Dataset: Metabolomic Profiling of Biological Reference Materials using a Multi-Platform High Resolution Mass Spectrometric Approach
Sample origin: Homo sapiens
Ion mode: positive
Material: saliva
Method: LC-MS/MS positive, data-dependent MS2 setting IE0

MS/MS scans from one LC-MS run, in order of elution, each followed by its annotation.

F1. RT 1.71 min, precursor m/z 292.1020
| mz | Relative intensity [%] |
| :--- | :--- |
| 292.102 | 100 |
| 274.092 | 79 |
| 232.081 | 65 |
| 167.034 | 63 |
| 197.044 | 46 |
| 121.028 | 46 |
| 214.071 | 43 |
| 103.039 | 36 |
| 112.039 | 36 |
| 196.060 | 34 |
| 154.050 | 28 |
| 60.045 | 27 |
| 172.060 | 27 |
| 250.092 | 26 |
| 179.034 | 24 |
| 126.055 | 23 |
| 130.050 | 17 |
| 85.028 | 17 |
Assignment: Composition C11H18NO8+; not identified further. Confidence 1.00.
Assigned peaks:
60.045 C2H6NO+
85.028 C4H5O2+
103.039 C4H7O3+
112.039 C5H6NO2+
121.028 C7H5O2+
126.055 C6H8NO2+
130.050 C5H8NO3+
154.050 C7H8NO3+
167.034 C8H7O4+
172.060 C7H10NO4+
179.034 C9H7O4+
196.060 C9H10NO4+
197.044 C9H9O5+
214.071 C9H12NO5+
232.081 C9H14NO6+
250.092 C9H16NO7+
274.092 C11H16NO7+
292.102 precursor

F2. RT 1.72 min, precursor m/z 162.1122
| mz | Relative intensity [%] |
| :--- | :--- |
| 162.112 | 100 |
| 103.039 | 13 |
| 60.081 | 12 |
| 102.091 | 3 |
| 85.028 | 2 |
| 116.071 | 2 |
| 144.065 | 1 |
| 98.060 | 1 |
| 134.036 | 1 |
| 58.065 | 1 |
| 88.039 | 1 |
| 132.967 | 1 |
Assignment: Composition C7H16NO3+; not identified further. Confidence 1.00.
Assigned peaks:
58.065 C3H8N+
60.081 C3H10N+
85.028 C4H5O2+
98.060 C5H8NO+
102.091 C5H12NO+
103.039 C4H7O3+
116.071 C5H10NO2+
162.112 precursor

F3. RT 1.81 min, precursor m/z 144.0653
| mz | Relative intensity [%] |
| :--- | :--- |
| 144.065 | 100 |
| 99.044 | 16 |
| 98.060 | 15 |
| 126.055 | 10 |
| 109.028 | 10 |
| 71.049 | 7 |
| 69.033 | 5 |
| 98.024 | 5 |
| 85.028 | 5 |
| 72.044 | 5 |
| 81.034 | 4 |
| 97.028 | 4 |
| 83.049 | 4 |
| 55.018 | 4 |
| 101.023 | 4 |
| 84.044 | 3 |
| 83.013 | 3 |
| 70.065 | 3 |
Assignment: Composition C6H10NO3+; not identified further. May be an in-source fragment. Confidence 0.99.
Assigned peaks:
55.018 C3H3O+
69.033 C4H5O+
70.065 C4H8N+
71.049 C4H7O+
72.044 C3H6NO+
81.034 C5H5O+
83.013 C4H3O2+
83.049 C5H7O+
84.044 C4H6NO+
85.028 C4H5O2+
97.028 C5H5O2+
98.024 C4H4NO2+
98.060 C5H8NO+
99.044 C5H7O2+
101.023 C4H5O3+
109.028 C6H5O2+
126.055 C6H8NO2+
144.065 precursor

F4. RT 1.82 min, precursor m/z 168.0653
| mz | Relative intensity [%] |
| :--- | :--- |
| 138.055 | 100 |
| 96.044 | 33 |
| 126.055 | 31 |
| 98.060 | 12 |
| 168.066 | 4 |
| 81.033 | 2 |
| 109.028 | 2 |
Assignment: Composition C8H10NO3+; not identified further. May be an in-source fragment. Confidence 1.00.
Assigned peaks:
96.044 C5H6NO+
98.060 C5H8NO+
126.055 C6H8NO2+
138.055 C7H8NO2+
168.066 precursor

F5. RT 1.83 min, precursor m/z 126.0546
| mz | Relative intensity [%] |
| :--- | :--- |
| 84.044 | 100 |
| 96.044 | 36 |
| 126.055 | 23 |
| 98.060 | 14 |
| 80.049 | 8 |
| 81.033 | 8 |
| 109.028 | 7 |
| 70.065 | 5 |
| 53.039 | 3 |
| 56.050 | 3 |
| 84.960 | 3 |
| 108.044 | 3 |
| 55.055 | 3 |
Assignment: Composition C6H8NO2+; not identified further. May be an in-source fragment. Confidence 1.00.
Assigned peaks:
70.065 C4H8N+
80.049 C5H6N+
81.033 C5H5O+
84.044 C4H6NO+
96.044 C5H6NO+
98.060 C5H8NO+
109.028 C6H5O2+
126.055 precursor

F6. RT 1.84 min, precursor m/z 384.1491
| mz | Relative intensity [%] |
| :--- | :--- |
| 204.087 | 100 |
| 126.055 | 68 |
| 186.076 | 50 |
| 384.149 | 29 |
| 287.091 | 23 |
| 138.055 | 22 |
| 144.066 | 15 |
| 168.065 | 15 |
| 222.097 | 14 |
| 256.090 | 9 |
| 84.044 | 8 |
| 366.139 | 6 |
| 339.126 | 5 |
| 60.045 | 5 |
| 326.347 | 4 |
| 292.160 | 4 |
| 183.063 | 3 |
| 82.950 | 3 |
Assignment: Gal.beta.1-4GlcNAc, CC(=O)NC1C(O)OC(CO)C(OC2OC(CO)C(O)C(O)C2O)C1O or a close isomer (C14H25NO11, [M+H]+). Likely class: Organooxygen compounds. Confidence 0.97.
Structure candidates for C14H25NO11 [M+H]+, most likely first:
Gal.beta.1-4GlcNAc, CC(=O)NC1C(O)OC(CO)C(OC2OC(CO)C(O)C(O)C2O)C1O (27%)
Glycan Lacto-N-biose, CC(=O)NC1C(O)OC(CO)C(O)C1OC1OC(CO)C(O)C(O)C1O (14%)
beta-Galp-(1->6)-GlcNAcp, CC(=O)NC1C(O)OC(COC2OC(CO)C(O)C(O)C2O)C(O)C1O (7%)
beta-GalpNAc-(1->2)-Galp, CC(=O)NC1C(OC2C(O)OC(CO)C(O)C2O)OC(CO)C(O)C1O (3%)
something else (49%)
Assigned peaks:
60.045 C2H6NO+
84.044 C4H6NO+
126.055 C6H8NO2+
138.055 C7H8NO2+
144.066 C6H10NO3+
168.065 C8H10NO3+
186.076 C8H12NO4+
204.087 C8H14NO5+
222.097 C8H16NO6+
366.139 C14H24NO10+
384.149 precursor

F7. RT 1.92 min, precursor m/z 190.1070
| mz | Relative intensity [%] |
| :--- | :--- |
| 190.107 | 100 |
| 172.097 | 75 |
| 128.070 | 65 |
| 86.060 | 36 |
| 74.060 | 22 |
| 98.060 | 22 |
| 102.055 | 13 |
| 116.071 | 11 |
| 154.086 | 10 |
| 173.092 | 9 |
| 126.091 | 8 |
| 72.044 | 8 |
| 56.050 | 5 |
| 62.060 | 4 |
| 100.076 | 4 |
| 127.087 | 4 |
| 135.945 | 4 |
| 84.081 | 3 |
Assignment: Composition C8H16NO4+; not identified further. Confidence 1.00.
Assigned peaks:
56.050 C3H6N+
62.060 C2H8NO+
72.044 C3H6NO+
74.060 C3H8NO+
84.081 C5H10N+
86.060 C4H8NO+
98.060 C5H8NO+
100.076 C5H10NO+
102.055 C4H8NO2+
116.071 C5H10NO2+
126.091 C7H12NO+
128.070 C6H10NO2+
154.086 C8H12NO2+
172.097 C8H14NO3+
190.107 precursor

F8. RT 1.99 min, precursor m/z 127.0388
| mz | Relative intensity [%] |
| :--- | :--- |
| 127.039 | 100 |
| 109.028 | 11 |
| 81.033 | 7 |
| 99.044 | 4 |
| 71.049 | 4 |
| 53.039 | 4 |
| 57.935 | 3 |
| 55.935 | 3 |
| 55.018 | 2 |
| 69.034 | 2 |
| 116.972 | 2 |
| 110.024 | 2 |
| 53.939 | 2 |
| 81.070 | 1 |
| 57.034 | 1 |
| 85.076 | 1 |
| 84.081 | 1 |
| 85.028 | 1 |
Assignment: Composition C6H7O3+; not identified further. Confidence 1.00.
Assigned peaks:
53.039 C4H5+
55.018 C3H3O+
57.034 C3H5O+
69.034 C4H5O+
71.049 C4H7O+
81.033 C5H5O+
85.028 C4H5O2+
99.044 C5H7O2+
109.028 C6H5O2+
127.039 precursor

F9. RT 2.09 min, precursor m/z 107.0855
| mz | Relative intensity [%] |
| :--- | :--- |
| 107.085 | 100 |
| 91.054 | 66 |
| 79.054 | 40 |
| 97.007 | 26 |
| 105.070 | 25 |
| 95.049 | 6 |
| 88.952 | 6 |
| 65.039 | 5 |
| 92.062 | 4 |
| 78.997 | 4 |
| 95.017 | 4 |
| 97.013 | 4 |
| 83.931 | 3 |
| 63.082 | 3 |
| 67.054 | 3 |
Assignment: Composition C8H11+; not identified further. Confidence 1.00.
Structure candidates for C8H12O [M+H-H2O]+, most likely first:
2,5-dimethylcyclohexa-2,4-dien-1-ol, CC1=CC=C(C)C(O)C1 (7%)
1,5-dimethylcyclohexa-2,4-dien-1-ol, CC1=CC=CC(C)(O)C1 (6%)
1,4-dimethylcyclohexa-2,4-dien-1-ol, CC1=CCC(C)(O)C=C1 (5%)
something else (82%)
Assigned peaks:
65.039 C5H5+
67.054 C5H7+
79.054 C6H7+
91.054 C7H7+
107.085 precursor

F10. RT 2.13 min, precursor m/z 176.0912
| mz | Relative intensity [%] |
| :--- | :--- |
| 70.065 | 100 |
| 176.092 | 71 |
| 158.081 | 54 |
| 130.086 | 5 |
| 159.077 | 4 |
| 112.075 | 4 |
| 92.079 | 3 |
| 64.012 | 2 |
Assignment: C7H14NO4+; most likely C7H13NO4 as [M+H]+. No structure assigned. Confidence 0.87.
Assigned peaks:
70.065 C4H8N+
130.086 C6H12NO2+
158.081 C7H12NO3+
176.092 precursor

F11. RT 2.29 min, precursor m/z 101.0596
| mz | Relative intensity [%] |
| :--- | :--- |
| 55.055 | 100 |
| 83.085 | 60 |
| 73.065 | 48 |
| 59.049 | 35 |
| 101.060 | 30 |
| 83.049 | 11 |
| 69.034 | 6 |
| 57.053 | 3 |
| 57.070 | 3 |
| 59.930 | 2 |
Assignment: Composition C5H9O2+; not identified further. Confidence 1.00.
Assigned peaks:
55.055 C4H7+
59.049 C3H7O+
69.034 C4H5O+
73.065 C4H9O+
83.049 C5H7O+
101.060 precursor

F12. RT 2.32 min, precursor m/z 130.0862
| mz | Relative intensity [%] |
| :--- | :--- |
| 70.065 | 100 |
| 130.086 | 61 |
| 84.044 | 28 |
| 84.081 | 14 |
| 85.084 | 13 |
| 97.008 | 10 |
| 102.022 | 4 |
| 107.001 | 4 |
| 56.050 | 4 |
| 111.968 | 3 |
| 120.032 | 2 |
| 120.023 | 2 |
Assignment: Composition C6H12NO2+; not identified further. May be an in-source fragment. Confidence 1.00.
Assigned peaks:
70.065 C4H8N+
84.044 C4H6NO+
84.081 C5H10N+
130.086 precursor
